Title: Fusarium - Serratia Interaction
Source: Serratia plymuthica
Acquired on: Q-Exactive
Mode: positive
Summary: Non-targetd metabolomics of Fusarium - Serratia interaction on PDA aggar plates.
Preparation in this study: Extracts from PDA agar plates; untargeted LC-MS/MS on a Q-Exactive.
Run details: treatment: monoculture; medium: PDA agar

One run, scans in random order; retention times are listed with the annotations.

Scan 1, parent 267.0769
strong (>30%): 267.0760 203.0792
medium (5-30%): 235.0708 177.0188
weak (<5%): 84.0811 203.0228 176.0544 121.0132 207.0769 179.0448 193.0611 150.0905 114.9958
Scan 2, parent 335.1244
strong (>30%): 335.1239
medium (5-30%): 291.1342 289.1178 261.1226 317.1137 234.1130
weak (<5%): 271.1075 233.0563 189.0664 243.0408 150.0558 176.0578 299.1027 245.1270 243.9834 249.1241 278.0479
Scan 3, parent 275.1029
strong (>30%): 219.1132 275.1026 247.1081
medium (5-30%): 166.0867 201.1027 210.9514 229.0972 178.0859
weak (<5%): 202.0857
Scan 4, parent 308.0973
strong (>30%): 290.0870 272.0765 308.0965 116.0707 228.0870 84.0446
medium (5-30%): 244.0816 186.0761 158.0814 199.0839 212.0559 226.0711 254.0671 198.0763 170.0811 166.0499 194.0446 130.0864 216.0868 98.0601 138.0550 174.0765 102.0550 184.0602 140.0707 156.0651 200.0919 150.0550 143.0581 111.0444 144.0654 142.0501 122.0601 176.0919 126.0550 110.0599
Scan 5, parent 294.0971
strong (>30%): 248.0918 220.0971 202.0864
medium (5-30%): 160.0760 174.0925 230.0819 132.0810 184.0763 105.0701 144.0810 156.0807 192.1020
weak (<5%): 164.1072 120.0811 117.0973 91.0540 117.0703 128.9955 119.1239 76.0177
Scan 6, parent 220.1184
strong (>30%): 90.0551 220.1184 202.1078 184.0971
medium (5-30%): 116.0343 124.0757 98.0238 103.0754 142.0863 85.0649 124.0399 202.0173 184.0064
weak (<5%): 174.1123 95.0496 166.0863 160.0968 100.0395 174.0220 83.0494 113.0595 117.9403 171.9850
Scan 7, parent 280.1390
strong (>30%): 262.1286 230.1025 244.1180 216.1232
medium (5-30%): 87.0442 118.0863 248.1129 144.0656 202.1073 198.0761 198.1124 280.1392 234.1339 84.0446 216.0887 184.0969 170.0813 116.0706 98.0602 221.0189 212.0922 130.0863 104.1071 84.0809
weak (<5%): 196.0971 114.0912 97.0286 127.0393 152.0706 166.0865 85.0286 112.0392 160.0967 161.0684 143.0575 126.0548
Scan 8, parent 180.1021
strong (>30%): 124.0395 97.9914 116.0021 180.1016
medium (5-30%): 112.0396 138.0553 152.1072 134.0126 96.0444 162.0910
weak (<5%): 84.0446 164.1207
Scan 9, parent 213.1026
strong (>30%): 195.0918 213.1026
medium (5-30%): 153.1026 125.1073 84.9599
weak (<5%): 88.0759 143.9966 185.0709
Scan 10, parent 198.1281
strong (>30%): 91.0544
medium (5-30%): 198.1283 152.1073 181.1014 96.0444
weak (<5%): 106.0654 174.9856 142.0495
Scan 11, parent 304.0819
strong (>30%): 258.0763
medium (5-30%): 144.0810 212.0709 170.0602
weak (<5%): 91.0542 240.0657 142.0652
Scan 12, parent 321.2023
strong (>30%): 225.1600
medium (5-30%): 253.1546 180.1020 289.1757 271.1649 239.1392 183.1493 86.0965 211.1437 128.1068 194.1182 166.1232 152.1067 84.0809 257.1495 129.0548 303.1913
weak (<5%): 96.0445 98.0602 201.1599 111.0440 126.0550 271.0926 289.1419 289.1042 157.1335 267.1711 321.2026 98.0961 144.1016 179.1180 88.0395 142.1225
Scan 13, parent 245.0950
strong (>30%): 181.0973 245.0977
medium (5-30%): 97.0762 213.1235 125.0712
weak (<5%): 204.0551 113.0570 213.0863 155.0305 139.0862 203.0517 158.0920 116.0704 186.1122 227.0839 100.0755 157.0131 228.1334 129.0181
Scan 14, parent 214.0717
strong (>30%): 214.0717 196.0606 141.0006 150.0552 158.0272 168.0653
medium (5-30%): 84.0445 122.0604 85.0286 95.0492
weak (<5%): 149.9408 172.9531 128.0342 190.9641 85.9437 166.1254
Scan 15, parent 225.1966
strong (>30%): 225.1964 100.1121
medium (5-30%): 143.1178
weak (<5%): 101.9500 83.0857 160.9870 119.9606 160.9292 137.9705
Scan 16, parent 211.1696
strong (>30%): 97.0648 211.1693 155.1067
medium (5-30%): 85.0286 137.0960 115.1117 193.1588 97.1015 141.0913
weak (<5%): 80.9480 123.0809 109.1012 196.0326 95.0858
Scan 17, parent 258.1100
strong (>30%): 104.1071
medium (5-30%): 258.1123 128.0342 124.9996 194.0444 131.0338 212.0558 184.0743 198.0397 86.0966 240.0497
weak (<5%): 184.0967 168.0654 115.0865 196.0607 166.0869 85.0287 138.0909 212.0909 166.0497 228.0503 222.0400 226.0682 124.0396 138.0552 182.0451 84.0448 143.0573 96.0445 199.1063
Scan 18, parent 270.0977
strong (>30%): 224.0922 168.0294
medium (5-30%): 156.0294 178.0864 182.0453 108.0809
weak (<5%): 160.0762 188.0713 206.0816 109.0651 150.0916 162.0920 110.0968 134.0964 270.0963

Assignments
1 (267.0769): Ion C10H16N2NaO3S+, likely [M+Na]+ of C10H16N2O3S; structure open. This ion alone may not settle the call. Estimated probability 0.92. RT 0.73 min.
Annotated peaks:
  267.0760: precursor
  203.0792: C9H12N2NaO2+
  150.0905: C9H12NO+
  114.9958: C3H3N2OS+
  84.0811: C5H10N+
2 (335.1244): Ion C16H19N2O6+, likely [M+H]+ of C16H18N2O6; structure open. RT 10.25 min.
Annotated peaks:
  335.1239: precursor
  317.1137: C16H17N2O5+
  299.1027: C16H15N2O4+
  291.1342: C15H19N2O4+
  289.1178: C15H17N2O4+
  271.1075: C15H15N2O3+
  261.1226: C14H17N2O3+
  249.1241: C13H17N2O3+
  234.1130: C13H16NO3+
  233.0563: C11H9N2O4+
  189.0664: C10H9N2O2+
  150.0558: C8H8NO2+
3 (275.1029): Ion C14H15N2O4+, likely [M+H]+ of C14H14N2O4; structure open. Estimated probability 0.85. RT 7.88 min.
Annotated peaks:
  275.1026: precursor
  247.1081: C13H15N2O3+
  229.0972: C13H13N2O2+
  219.1132: C12H15N2O2+
  201.1027: C12H13N2O+
  178.0859: C10H12NO2+
  166.0867: C9H12NO2+
4 (308.0973): Composition C11H18NO9+; not identified further. RT 0.68 min.
Annotated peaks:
  308.0965: precursor
  290.0870: C11H16NO8+
  272.0765: C11H14NO7+
  254.0671: C11H12NO6+
  244.0816: C10H14NO6+
  228.0870: C10H14NO5+
  226.0711: C10H12NO5+
  216.0868: C9H14NO5+
  212.0559: C9H10NO5+
  200.0919: C9H14NO4+
  199.0839: C9H13NO4+•
  198.0763: C9H12NO4+
  194.0446: C9H8NO4+
  186.0761: C8H12NO4+
  184.0602: C8H10NO4+
  176.0919: C7H14NO4+
  174.0765: C7H12NO4+
  170.0811: C8H12NO3+
  166.0499: C8H8NO3+
  158.0814: C7H12NO3+
  156.0651: C7H10NO3+
  150.0550: C8H8NO2+
  144.0654: C6H10NO3+
  142.0501: C6H8NO3+
  140.0707: C7H10NO2+
  138.0550: C7H8NO2+
  130.0864: C6H12NO2+
  126.0550: C6H8NO2+
  122.0601: C7H8NO+
  116.0707: C5H10NO2+
  111.0444: C6H7O2+
  110.0599: C6H8NO+
  102.0550: C4H8NO2+
  98.0601: C5H8NO+
  84.0446: C4H6NO+
5 (294.0971): Composition C14H16NO6+; not identified further. Likely class: Carboxylic acids and derivatives. Estimated probability 1.00. RT 5.49 min.
Annotated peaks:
  248.0918: C13H14NO4+
  230.0819: C13H12NO3+
  220.0971: C12H14NO3+
  202.0864: C12H12NO2+
  192.1020: C11H14NO2+
  184.0763: C12H10NO+
  164.1072: C10H14NO+
  160.0760: C10H10NO+
  156.0807: C11H10N+
  144.0810: C10H10N+
  132.0810: C9H10N+
  105.0701: C8H9+
6 (220.1184): Ion C9H18NO5+, likely [M+H]+ of C9H17NO5; structure open. Estimated probability 0.97. RT 0.77 min.
Ranked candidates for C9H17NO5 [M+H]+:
  pantothenic acid, CC(C)(CO)C(O)C(=O)NCCC(=O)O, p=0.42
  something else, p=0.58
Annotated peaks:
  220.1184: precursor
  202.1078: C9H16NO4+
  184.0971: C9H14NO3+
  142.0863: C7H12NO2+
  124.0757: C7H10NO+
  124.0399: C6H6NO2+
  116.0343: C4H6NO3+
  103.0754: C5H11O2+
  98.0238: C4H4NO2+
  90.0551: C3H8NO2+
  85.0649: C5H9O+
7 (280.1390): Ion C11H22NO7+, likely [M+H]+ of C11H21NO7; structure open. Estimated probability 0.98. RT 0.52 min.
Ranked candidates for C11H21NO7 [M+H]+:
  N-(1-Deoxy-1-fructosyl)valine, CC(C)C(NCC1(O)OC(CO)C(O)C1O)C(=O)O, p=0.10
  N-(1-deoxy-fructopyranos-1-yl)-valine betaine, CC(C)C(NCC1(O)OCC(O)C(O)C1O)C(=O)O, p=0.07
  CC(C)C(NCC(=O)C(O)C(O)C(O)CO)C(=O)O, p=0.05
  CC(C)C(NC(C=O)C(O)C(O)C(O)CO)C(=O)O, p=0.04
  something else, p=0.74
Annotated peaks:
  280.1392: precursor
  262.1286: C11H20NO6+
  248.1129: C10H18NO6+
  244.1180: C11H18NO5+
  234.1339: C10H20NO5+
  230.1025: C10H16NO5+
  216.1232: C10H18NO4+
  212.0922: C10H14NO4+
  202.1073: C9H16NO4+
  198.1124: C10H16NO3+
  198.0761: C9H12NO4+
  196.0971: C10H14NO3+
  184.0969: C9H14NO3+
  170.0813: C8H12NO3+
  152.0706: C8H10NO2+
  144.0656: C6H10NO3+
  130.0863: C6H12NO2+
  127.0393: C6H7O3+
  118.0863: C5H12NO2+
  116.0706: C5H10NO2+
  114.0912: C6H12NO+
  104.1071: C5H14NO+
  98.0602: C5H8NO+
  97.0286: C5H5O2+
  87.0442: C4H7O2+
  84.0809: C5H10N+
  84.0446: C4H6NO+
8 (180.1021): Composition C10H14NO2+; not identified further. Possibly formed in the source. Estimated probability 0.99. RT 8.69 min.
Annotated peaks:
  180.1016: precursor
  162.0910: C10H12NO+
  152.1072: C9H14NO+
  138.0553: C7H8NO2+
  124.0395: C6H6NO2+
  112.0396: C5H6NO2+
  96.0444: C5H6NO+
  84.0446: C4H6NO+
9 (213.1026): Ion C13H13N2O+, likely [M+H]+ of C13H12N2O; structure open. Estimated probability 0.95. RT 6.73 min.
Ranked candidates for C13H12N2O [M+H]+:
  Cordysinin C, CC(O)c1nccc2c1[nH]c1ccccc12, p=0.13
  2-(9H-beta-Carbolin-1-yl)ethanol, OCCc1nccc2c1[nH]c1ccccc12, p=0.06
  1-(1H-perimidin-2-yl)ethanol, CC(O)C1=Nc2cccc3cccc(c23)N1, p=0.04
  1-(9H-pyrido[3,4-b]indol-3-yl)ethanol, CC(O)c1cc2c(cn1)[nH]c1ccccc12, p=0.03
  something else, p=0.74
Annotated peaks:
  213.1026: precursor
  195.0918: C13H11N2+
10 (198.1281): Composition C14H16N+; not identified further. Estimated probability 1.00. RT 6.85 min.
Annotated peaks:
  198.1283: precursor
  181.1014: C14H13+
  91.0544: C7H7+
11 (304.0819): Ion C15H14NO6+, likely [M+H]+ of C15H13NO6; structure open. RT 7.64 min.
Annotated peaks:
  258.0763: C14H12NO4+
  212.0709: C13H10NO2+
  170.0602: C11H8NO+
  144.0810: C10H10N+
12 (321.2023): Ion C14H29N2O6+, likely [M+H]+ of C14H28N2O6; structure open. RT 0.59 min.
Annotated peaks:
  321.2026: precursor
  303.1913: C14H27N2O5+
  289.1757: C13H25N2O5+
  271.1649: C13H23N2O4+
  257.1495: C12H21N2O4+
  253.1546: C13H21N2O3+
  239.1392: C12H19N2O3+
  225.1600: C12H21N2O2+
  211.1437: C11H19N2O2+
  194.1182: C11H16NO2+
  183.1493: C10H19N2O+
  166.1232: C10H16NO+
  152.1067: C9H14NO+
  129.0548: C6H9O3+
  128.1068: C7H14NO+
  96.0445: C5H6NO+
  86.0965: C5H12N+
  84.0809: C5H10N+
13 (245.0950): Ion C10H17N2O3S+, likely [M+H]+ of C10H16N2O3S; structure open. RT 0.67 min.
Ranked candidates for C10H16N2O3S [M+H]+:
  Cyclo(L-Pro-OMet), C[S+]([O-])CCC1NC(=O)C2CCCN2C1=O, p=0.29
  something else, p=0.71
Annotated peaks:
  245.0977: precursor
  213.1235: C10H17N2O3+
  181.0973: C9H13N2O2+
  125.0712: C6H9N2O+
  97.0762: C5H9N2+
14 (214.0717): Composition C9H12NO5+; not identified further. Likely class: Carboxylic acids and derivatives. RT 1.64 min.
Ranked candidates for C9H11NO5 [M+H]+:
  2-(furan-2-ylamino)pentanedioic acid, O=C(O)CCC(Nc1ccco1)C(=O)O, p=0.14
  2-(but-2-ynoylamino)pentanedioic acid, CC#CC(=O)NC(CCC(=O)O)C(=O)O, p=0.04
  something else, p=0.82
Annotated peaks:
  214.0717: precursor
  196.0606: C9H10NO4+
  168.0653: C8H10NO3+
  150.0552: C8H8NO2+
  128.0342: C5H6NO3+
  122.0604: C7H8NO+
  95.0492: C6H7O+
  85.0286: C4H5O2+
  84.0445: C4H6NO+
15 (225.1966): C13H24N2O, seen as [M+H]+; assigned to Dicyclohexylurea, O=C(NC1CCCCC1)NC1CCCCC1. Likely class: Organic carbonic acids and derivatives. Estimated probability 0.96. RT 12.20 min.
Ranked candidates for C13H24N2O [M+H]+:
  Dicyclohexylurea, O=C(NC1CCCCC1)NC1CCCCC1, p=0.96
  something else, p=0.04
Annotated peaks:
  225.1964: precursor
  143.1178: C7H15N2O+ (piece *NC(=O)NC1CCCCC1)
  100.1121: C6H14N+ (piece *NC1CCCCC1)
  83.0857: C6H11+ (piece *C1CCCCC1)
16 (211.1696): Composition C13H23O2+; not identified further. RT 15.02 min.
Annotated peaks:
  211.1693: precursor
  193.1588: C13H21O+
  155.1067: C9H15O2+
  141.0913: C8H13O2+
  137.0960: C9H13O+
  123.0809: C8H11O+
  115.1117: C7H15O+
  97.1015: C7H13+
  97.0648: C6H9O+
  85.0286: C4H5O2+
17 (258.1100): Composition C8H21NO6P+; not identified further. Estimated probability 0.99. RT 0.60 min.
Annotated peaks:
  258.1123: precursor
  184.0743: C5H15NO4P+
  168.0654: C8H10NO3+
  128.0342: C5H6NO3+
  124.9996: C2H6O4P+
  104.1071: C5H14NO+
  86.0966: C5H12N+
18 (270.0977): Ion C12H16NO6+, likely [M+H]+ of C12H15NO6; structure open. RT 7.29 min.
Ranked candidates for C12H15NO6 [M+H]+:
  CC(C)CC(NC(=O)c1ccc(C(=O)O)o1)C(=O)O (in silico), p=0.09
  CC(C)CC(C(=O)O)N1C(=O)C=C(C(=O)O)CC1=O, p=0.07
  CC(C)CC(NC(=O)c1cc(=O)c(O)co1)C(=O)O (in silico), p=0.07
  something else, p=0.77
Annotated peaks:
  270.0963: precursor
  224.0922: C11H14NO4+
  182.0453: C8H8NO4+
  178.0864: C10H12NO2+
  168.0294: C7H6NO4+
  156.0294: C6H6NO4+
  108.0809: C7H10N+
